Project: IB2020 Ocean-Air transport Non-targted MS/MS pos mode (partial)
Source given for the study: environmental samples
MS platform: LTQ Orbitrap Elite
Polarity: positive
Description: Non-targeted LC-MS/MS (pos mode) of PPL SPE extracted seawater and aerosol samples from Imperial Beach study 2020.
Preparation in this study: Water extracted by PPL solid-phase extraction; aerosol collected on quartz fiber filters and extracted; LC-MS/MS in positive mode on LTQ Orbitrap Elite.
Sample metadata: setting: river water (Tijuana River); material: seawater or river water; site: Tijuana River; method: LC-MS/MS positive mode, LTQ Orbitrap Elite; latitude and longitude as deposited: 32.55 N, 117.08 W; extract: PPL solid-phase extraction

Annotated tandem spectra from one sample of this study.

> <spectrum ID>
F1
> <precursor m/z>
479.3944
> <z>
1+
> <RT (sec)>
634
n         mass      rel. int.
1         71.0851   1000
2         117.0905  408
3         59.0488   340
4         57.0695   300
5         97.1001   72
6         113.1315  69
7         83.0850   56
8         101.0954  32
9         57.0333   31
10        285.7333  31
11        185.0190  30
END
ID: Likely formula C26H54O7 ([M+H]+, ion C26H55O7+).
Annotated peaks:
- 57.0695 = C4H9+
- 59.0488 = C3H7O+
- 71.0851 = C5H11+
- 83.0850 = C6H11+
- 97.1001 = C7H13+
- 113.1315 = C8H17+
- 117.0905 = C6H13O2+
Structure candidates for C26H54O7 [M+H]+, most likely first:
- CCCCCCCCOCC(C)OCC(C)OCC(C)OCC(C)OCC(C)OCC(C)O (in silico) 10%
- CCCCC(CC)COCC(C)OCC(C)OCC(C)OCC(C)OCC(C)OCC(C)O (in silico) 7%
- CCCCCCCCOC(C)COC(C)COC(C)COC(C)COC(C)COC(C)CO 5%
- none of these 78%

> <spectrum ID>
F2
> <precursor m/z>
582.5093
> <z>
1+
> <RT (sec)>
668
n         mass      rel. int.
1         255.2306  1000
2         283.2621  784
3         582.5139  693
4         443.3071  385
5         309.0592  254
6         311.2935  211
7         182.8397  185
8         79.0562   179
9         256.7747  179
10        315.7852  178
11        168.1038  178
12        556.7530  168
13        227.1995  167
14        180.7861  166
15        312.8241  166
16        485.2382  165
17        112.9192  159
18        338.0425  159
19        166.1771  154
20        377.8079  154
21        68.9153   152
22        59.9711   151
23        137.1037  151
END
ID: Unknown.

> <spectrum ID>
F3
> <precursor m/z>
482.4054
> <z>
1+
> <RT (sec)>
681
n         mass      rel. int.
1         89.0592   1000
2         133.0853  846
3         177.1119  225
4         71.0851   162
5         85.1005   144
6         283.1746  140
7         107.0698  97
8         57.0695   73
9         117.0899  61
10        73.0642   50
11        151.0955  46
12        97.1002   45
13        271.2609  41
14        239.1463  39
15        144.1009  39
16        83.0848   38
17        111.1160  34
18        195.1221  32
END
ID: Likely formula C25H52O7 ([M+NH4]+, ion C25H56NO7+).
Annotated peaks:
- 57.0695 = C4H9+
- 71.0851 = C5H11+
- 73.0642 = C4H9O+
- 85.1005 = C6H13+
- 97.1002 = C7H13+
- 107.0698 = C4H11O3+
- 117.0899 = C6H13O2+
- 151.0955 = C6H15O4+
- 283.1746 = C12H27O7+
Structure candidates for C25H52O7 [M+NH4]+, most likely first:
- CCCCCCCCCCCCCOCCOCCOCCOCCOCCOCCO 30%
- CC(C)CCCCCCCCCCOCCOCCOCCOCCOCCOCCO 11%
- none of these 59%

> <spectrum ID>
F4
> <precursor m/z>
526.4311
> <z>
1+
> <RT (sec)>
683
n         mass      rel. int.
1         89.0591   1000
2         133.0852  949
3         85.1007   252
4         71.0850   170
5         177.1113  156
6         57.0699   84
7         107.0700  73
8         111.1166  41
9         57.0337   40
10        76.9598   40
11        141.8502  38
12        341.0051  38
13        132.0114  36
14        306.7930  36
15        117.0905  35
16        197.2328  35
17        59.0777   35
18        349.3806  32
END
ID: Likely formula C27H56O8 ([M+NH4]+, ion C27H60NO8+).
Annotated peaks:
- 57.0337 = C3H5O+
- 57.0699 = C4H9+
- 71.0850 = C5H11+
- 85.1007 = C6H13+
- 107.0700 = C4H11O3+
- 111.1166 = C8H15+
Structure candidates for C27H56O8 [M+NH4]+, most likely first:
- CCCCCCCCCCCCCOCCOCCOCCOCCOCCOCCOCCO 52%
- CC(C)CCCCCCCCCCOCCOCCOCCOCCOCCOCCOCCO 4%
- none of these 44%

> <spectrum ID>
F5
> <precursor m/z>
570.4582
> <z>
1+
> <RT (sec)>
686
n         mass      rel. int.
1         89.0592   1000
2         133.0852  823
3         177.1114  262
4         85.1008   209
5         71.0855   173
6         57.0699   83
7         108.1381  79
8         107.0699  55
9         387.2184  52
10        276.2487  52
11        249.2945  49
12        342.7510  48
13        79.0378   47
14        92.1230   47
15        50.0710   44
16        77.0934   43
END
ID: Likely formula C29H60O9 ([M+NH4]+, ion C29H64NO9+). Class: Organooxygen compounds.
Annotated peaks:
- 57.0699 = C4H9+
- 71.0855 = C5H11+
- 79.0378 = C2H7O3+
- 85.1008 = C6H13+
- 89.0592 = C4H9O2+
- 107.0699 = C4H11O3+
- 133.0852 = C6H13O3+
- 177.1114 = C8H17O4+
Structure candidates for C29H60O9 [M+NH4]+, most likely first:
- CCCCCCCCCCCCCOCCOCCOCCOCCOCCOCCOCCOCCO 19%
- CCCCCCCCCCCC(C)OCCOCCOCCOCCOCCOCCOCCOCCO 10%
- CCCCCCCCCCOCCOCCOCCOCCOCCOCCOCCOCCOC(C)C 5%
- CC(C)CCCCCCCCCCOCCOCCOCCOCCOCCOCCOCCOCCO 3%
- none of these 63%

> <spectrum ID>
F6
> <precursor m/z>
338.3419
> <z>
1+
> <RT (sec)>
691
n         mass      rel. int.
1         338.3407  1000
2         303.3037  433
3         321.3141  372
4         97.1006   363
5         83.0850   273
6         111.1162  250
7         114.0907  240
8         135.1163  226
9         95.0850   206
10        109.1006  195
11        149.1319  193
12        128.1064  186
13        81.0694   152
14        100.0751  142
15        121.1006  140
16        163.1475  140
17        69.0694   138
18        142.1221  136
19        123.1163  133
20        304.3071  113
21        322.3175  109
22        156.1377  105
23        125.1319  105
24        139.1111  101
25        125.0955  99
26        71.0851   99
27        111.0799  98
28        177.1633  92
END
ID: [M+H]+ of FA 22:1 amide, C22H43NO; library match, given at the level the spectrum supports.
Annotated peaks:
- 69.0694 = C5H9+
- 71.0851 = C5H11+
- 81.0694 = C6H9+
- 83.0850 = C6H11+
- 95.0850 = C7H11+
- 97.1006 = C7H13+
- 100.0751 = C5H10NO+
- 109.1006 = C8H13+
- 111.0799 = C7H11O+
- 111.1162 = C8H15+
- 114.0907 = C6H12NO+
- 121.1006 = C9H13+
- 123.1163 = C9H15+
- 125.0955 = C8H13O+
- 125.1319 = C9H17+
- 128.1064 = C7H14NO+
- 135.1163 = C10H15+
- 139.1111 = C9H15O+
- 142.1221 = C8H16NO+
- 149.1319 = C11H17+
- 156.1377 = C9H18NO+
- 163.1475 = C12H19+
- 177.1633 = C13H21+
- 303.3037 = C22H39+ (H2O + NH3 lost)
- 321.3141 = C22H41O+ (NH3 lost)
- 338.3407 = precursor

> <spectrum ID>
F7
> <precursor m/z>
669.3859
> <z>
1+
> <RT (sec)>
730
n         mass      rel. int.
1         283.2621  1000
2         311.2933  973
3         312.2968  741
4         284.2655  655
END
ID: Unassigned.

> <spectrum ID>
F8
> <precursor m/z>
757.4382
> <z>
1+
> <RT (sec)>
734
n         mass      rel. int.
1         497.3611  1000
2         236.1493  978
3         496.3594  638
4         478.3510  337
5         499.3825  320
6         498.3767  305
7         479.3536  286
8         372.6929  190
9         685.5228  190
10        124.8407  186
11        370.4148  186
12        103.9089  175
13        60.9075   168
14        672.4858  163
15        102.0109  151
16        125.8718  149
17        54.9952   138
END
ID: Not annotated.

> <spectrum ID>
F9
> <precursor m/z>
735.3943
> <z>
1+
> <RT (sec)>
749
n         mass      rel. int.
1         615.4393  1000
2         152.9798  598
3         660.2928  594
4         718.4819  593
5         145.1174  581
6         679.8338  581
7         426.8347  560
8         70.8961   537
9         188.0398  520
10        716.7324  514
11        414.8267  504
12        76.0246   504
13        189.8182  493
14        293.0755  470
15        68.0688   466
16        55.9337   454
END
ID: Not annotated.

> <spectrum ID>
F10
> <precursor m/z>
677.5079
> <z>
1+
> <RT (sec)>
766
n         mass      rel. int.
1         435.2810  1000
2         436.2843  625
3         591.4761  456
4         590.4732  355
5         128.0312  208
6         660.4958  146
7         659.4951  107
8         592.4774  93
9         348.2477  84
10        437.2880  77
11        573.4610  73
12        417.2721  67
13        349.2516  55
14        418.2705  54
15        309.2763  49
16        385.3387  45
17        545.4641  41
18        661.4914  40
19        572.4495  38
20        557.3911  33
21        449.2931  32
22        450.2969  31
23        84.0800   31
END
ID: Likely formula C37H70N2O7 ([M+Na]+, ion C37H70N2NaO7+).
Annotated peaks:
- 128.0312 = C3H7NNaO3+
- 349.2516 = C25H33O+
- 435.2810 = C22H40N2NaO5+
- 573.4610 = C35H61N2O4+
- 590.4732 = C34H65NNaO5+ (C3H5NO2 lost)
- 659.4951 = C37H68N2NaO6+ (H2O lost)
Structure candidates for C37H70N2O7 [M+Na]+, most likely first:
- CC(C)CCCCCCCCCCCC(=O)OC(CCCCCCCCCCCC(C)C)CC(=O)NCC(=O)NC(CO)C(=O)O 48%
- NAGlySer 15:0/17:0, CCCCCCCCCCCCCCC(=O)OC(CCCCCCCC)CCCCCCCC(=O)NCC(=O)NC(CO)C(=O)O 7%
- CCCC(C)CCCCCCCCCC(CC(=O)NCC(=O)NC(CO)C(=O)O)OC(=O)CCCCCCCCCCCC(C)C 5%
- none of these 40%

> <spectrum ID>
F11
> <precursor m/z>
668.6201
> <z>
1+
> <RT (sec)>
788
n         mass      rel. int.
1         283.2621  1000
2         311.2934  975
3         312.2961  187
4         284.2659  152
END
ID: Ion formula probably C41H82NO5+.
Annotated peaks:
- 283.2621 = C18H35O2+
- 311.2934 = C20H39O2+

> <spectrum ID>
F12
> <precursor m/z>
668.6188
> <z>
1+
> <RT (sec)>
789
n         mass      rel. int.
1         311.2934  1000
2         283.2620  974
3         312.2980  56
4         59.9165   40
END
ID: Ion formula probably C41H82NO5+.
Annotated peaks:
- 283.2620 = C18H35O2+
- 311.2934 = C20H39O2+

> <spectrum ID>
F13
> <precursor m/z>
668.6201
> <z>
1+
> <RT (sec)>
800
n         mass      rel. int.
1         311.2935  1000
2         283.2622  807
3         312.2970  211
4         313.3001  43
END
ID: Ion formula probably C41H82NO5+.
Annotated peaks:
- 283.2622 = C18H35O2+
- 311.2935 = C20H39O2+

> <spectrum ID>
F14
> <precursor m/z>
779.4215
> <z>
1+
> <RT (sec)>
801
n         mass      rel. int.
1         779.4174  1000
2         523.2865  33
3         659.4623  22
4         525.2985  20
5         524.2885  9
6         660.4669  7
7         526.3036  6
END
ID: Not annotated.

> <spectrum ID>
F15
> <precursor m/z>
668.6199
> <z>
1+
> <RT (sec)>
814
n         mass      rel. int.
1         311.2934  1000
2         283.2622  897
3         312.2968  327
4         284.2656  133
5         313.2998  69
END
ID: Ion formula probably C41H82NO5+.
Annotated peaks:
- 283.2622 = C18H35O2+
- 311.2934 = C20H39O2+

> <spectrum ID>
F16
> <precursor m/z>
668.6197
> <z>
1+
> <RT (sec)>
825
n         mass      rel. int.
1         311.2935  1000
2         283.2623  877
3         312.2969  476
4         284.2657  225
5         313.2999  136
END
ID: Ion formula probably C41H82NO5+.
Annotated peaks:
- 283.2623 = C18H35O2+
- 311.2935 = C20H39O2+

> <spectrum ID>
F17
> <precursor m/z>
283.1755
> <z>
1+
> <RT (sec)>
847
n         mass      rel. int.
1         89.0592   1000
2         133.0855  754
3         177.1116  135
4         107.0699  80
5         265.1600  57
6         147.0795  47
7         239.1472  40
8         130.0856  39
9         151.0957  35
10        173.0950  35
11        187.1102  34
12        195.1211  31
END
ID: [M+H]+ of C12H26O7. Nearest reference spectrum Hexaethylene glycol, OCCOCCOCCOCCOCCOCCO; the fit is partial, so an isomer is as likely.
Annotated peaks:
- 89.0592 = C4H9O2+
- 133.0855 = C6H13O3+
- 151.0957 = C6H15O4+
- 177.1116 = C8H17O4+
- 195.1211 = C8H19O5+ (C4H8O2 lost)
- 239.1472 = C10H23O6+ (C2H4O lost)

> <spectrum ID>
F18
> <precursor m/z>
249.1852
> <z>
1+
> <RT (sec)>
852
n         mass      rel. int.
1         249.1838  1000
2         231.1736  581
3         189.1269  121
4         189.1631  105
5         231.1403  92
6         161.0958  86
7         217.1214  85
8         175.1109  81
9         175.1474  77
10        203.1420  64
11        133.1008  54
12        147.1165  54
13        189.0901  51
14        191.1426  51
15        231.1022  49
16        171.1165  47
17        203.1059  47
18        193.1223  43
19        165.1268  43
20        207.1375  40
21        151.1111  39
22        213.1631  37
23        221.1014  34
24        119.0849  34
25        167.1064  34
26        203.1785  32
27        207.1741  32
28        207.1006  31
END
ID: Ion formula C16H25O2+; adduct and structure open.
Annotated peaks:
- 119.0849 = C9H11+
- 133.1008 = C10H13+
- 147.1165 = C11H15+
- 151.1111 = C10H15O+ (C6H10O lost)
- 161.0958 = C11H13O+ (C5H12O lost)
- 165.1268 = C11H17O+ (C5H8O lost)
- 167.1064 = C10H15O2+ (C6H10 lost)
- 171.1165 = C13H15+ (C3H10O2 lost)
- 175.1109 = C12H15O+ (C4H10O lost)
- 175.1474 = C13H19+ (C3H6O2 lost)
- 189.1269 = C13H17O+ (C3H8O lost)
- 189.1631 = C14H21+ (C2H4O2 lost)
- 191.1426 = C13H19O+ (C3H6O lost)
- 193.1223 = C12H17O2+ (C4H8 lost)
- 203.1420 = C14H19O+ (C2H6O lost)
- 203.1785 = C15H23+ (CH2O2 lost)
- 207.1375 = C13H19O2+ (C3H6 lost)
- 207.1741 = C14H23O+ (C2H2O lost)
- 213.1631 = C16H21+ (2 H2O lost)
- 231.1736 = C16H23O+ (H2O lost)
- 249.1838 = precursor

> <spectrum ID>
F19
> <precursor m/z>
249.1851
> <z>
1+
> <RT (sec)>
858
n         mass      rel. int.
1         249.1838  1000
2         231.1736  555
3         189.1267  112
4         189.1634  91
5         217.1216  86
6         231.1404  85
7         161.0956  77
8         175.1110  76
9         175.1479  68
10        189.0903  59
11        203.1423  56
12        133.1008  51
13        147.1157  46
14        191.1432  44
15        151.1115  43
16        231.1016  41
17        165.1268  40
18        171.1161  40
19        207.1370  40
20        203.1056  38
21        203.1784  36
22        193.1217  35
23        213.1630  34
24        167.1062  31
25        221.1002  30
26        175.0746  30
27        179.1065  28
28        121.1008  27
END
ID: Ion formula C16H25O2+; adduct and structure open.
Annotated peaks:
- 121.1008 = C9H13+
- 133.1008 = C10H13+
- 147.1157 = C11H15+
- 151.1115 = C10H15O+ (C6H10O lost)
- 161.0956 = C11H13O+ (C5H12O lost)
- 165.1268 = C11H17O+ (C5H8O lost)
- 167.1062 = C10H15O2+ (C6H10 lost)
- 171.1161 = C13H15+ (C3H10O2 lost)
- 175.1110 = C12H15O+ (C4H10O lost)
- 175.1479 = C13H19+ (C3H6O2 lost)
- 179.1065 = C11H15O2+ (C5H10 lost)
- 189.1267 = C13H17O+ (C3H8O lost)
- 189.1634 = C14H21+ (C2H4O2 lost)
- 193.1217 = C12H17O2+ (C4H8 lost)
- 203.1423 = C14H19O+ (C2H6O lost)
- 203.1784 = C15H23+ (CH2O2 lost)
- 207.1370 = C13H19O2+ (C3H6 lost)
- 213.1630 = C16H21+ (2 H2O lost)
- 231.1736 = C16H23O+ (H2O lost)
- 249.1838 = precursor

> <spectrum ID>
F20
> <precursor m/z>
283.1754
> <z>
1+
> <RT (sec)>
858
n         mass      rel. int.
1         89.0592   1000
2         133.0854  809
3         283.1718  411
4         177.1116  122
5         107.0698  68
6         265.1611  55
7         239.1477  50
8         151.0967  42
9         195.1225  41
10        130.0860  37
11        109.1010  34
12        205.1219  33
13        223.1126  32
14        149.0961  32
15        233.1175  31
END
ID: Level 3: C12H26O7 | [M+H]+ | Hexaethylene glycol or isomer | OCCOCCOCCOCCOCCOCCO.
Annotated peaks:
- 89.0592 = C4H9O2+
- 133.0854 = C6H13O3+
- 151.0967 = C6H15O4+
- 177.1116 = C8H17O4+
- 195.1225 = C8H19O5+ (C4H8O2 lost)
- 239.1477 = C10H23O6+ (C2H4O lost)
- 283.1718 = precursor

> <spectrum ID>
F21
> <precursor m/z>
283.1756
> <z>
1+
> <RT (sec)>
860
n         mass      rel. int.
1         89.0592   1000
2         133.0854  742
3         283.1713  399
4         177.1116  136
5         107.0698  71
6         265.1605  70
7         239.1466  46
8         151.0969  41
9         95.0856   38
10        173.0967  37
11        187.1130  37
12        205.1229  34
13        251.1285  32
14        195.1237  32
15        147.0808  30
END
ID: Ion formula C12H27O7+; adduct and structure open. Class: Organooxygen compounds. Possibly formed in the source.
Annotated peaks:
- 89.0592 = C4H9O2+
- 107.0698 = C4H11O3+
- 133.0854 = C6H13O3+
- 177.1116 = C8H17O4+
- 283.1713 = precursor

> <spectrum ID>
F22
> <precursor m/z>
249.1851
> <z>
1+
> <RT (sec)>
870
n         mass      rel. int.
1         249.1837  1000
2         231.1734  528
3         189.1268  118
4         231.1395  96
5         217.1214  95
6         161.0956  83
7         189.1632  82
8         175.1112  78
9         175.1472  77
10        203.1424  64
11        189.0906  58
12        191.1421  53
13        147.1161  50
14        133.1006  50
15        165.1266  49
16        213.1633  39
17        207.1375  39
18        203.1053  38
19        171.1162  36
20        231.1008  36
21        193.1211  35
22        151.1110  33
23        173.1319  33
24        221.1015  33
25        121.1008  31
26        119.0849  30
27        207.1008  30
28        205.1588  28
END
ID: Ion formula C16H25O2+; adduct and structure open.
Annotated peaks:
- 119.0849 = C9H11+
- 121.1008 = C9H13+
- 133.1006 = C10H13+
- 147.1161 = C11H15+
- 151.1110 = C10H15O+ (C6H10O lost)
- 161.0956 = C11H13O+ (C5H12O lost)
- 165.1266 = C11H17O+ (C5H8O lost)
- 171.1162 = C13H15+ (C3H10O2 lost)
- 173.1319 = C13H17+ (C3H8O2 lost)
- 175.1112 = C12H15O+ (C4H10O lost)
- 175.1472 = C13H19+ (C3H6O2 lost)
- 189.1268 = C13H17O+ (C3H8O lost)
- 189.1632 = C14H21+ (C2H4O2 lost)
- 191.1421 = C13H19O+ (C3H6O lost)
- 193.1211 = C12H17O2+ (C4H8 lost)
- 203.1424 = C14H19O+ (C2H6O lost)
- 205.1588 = C14H21O+ (C2H4O lost)
- 207.1375 = C13H19O2+ (C3H6 lost)
- 213.1633 = C16H21+ (2 H2O lost)
- 231.1734 = C16H23O+ (H2O lost)
- 249.1837 = precursor
